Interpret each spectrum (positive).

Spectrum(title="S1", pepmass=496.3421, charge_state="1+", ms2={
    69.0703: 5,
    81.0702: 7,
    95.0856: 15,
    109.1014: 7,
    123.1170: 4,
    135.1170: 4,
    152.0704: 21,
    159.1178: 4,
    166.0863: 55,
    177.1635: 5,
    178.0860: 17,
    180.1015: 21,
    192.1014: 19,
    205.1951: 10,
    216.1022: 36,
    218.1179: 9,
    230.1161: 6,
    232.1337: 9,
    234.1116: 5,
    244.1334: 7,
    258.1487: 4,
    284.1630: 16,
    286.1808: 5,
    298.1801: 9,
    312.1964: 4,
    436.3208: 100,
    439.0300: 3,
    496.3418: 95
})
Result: Composition C31H46NO4+; not identified further. Elutes at 515 s.
Fragment ions: 496.3418 precursor; 436.3208 C29H42NO2+; 298.1801 C19H24NO2+; 286.1808 C18H24NO2+; 258.1487 C16H20NO2+; 244.1334 C15H18NO2+; 234.1116 C13H16NO3+; 232.1337 C14H18NO2+; 218.1179 C13H16NO2+; 216.1022 C13H14NO2+; 205.1951 C15H25+; 192.1014 C11H14NO2+; 180.1015 C10H14NO2+; 178.0860 C10H12NO2+; 177.1635 C13H21+; 166.0863 C9H12NO2+; 152.0704 C8H10NO2+; 109.1014 C8H13+; 95.0856 C7H11+; 81.0702 C6H9+; 69.0703 C5H9+

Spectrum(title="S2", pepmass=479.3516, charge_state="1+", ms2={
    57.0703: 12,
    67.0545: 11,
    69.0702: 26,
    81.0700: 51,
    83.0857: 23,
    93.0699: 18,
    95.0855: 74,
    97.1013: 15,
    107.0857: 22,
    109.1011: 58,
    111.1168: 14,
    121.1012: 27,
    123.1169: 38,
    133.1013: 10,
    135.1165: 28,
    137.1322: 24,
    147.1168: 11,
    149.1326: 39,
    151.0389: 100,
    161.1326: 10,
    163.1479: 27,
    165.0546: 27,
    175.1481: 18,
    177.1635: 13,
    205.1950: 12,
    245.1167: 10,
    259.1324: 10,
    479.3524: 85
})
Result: Best ion formula, uncertain: C32H47O3+. Elutes at 532 s.
Fragment ions: 479.3524 precursor; 259.1324 C16H19O3+; 245.1167 C15H17O3+; 205.1950 C15H25+; 177.1635 C13H21+; 175.1481 C13H19+; 165.0546 C9H9O3+; 163.1479 C12H19+; 161.1326 C12H17+; 151.0389 C8H7O3+; 147.1168 C11H15+; 137.1322 C10H17+; 133.1013 C10H13+; 111.1168 C8H15+; 109.1011 C8H13+; 107.0857 C8H11+; 97.1013 C7H13+; 95.0855 C7H11+; 93.0699 C7H9+; 83.0857 C6H11+; 81.0700 C6H9+; 69.0702 C5H9+; 67.0545 C5H7+; 57.0703 C4H9+

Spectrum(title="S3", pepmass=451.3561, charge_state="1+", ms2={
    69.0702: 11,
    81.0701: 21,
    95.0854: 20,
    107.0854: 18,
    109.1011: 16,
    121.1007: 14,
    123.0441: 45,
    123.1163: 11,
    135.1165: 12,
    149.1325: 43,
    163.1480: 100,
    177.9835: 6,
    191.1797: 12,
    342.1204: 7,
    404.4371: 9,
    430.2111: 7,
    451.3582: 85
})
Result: Composition C31H47O2+; not identified further. Likely class: Prenol lipids. Elutes at 534 s.
Chance of each structure: CC(C)=CCCC(C)=CCCC(C)=CCCC(C)=CCCC(C)(O)CCc1cccc(O)c1O as [M+H-H2O]+, p=0.05; coscinoquinol, (rel)-, CC(=CCc1cc(O)ccc1O)CCCC(C)=CCC1C(C)=CCC2C(C)(C)CCCC12C as [M+H]+, p=0.05; CC(=CCc1cc(O)ccc1O)CCCC(C)C(O)CC1C(C)=CCC2C(C)(C)CCCC12C as [M+H-H2O]+, p=0.05; CC(C)=CCCC(C)=CCCC(C)=CCCC(C)=CCCC1(C)CCc2cc(O)ccc2O1 as [M+H]+, p=0.04; not listed, p=0.81
Fragment ions: 451.3582 precursor; 191.1797 C14H23+; 163.1480 C12H19+; 123.0441 C7H7O2+; 109.1011 C8H13+; 107.0854 C8H11+; 95.0854 C7H11+; 81.0701 C6H9+; 69.0702 C5H9+

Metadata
Source given for the study: environmental samples
Mass spectrometer: Q Exactive
Study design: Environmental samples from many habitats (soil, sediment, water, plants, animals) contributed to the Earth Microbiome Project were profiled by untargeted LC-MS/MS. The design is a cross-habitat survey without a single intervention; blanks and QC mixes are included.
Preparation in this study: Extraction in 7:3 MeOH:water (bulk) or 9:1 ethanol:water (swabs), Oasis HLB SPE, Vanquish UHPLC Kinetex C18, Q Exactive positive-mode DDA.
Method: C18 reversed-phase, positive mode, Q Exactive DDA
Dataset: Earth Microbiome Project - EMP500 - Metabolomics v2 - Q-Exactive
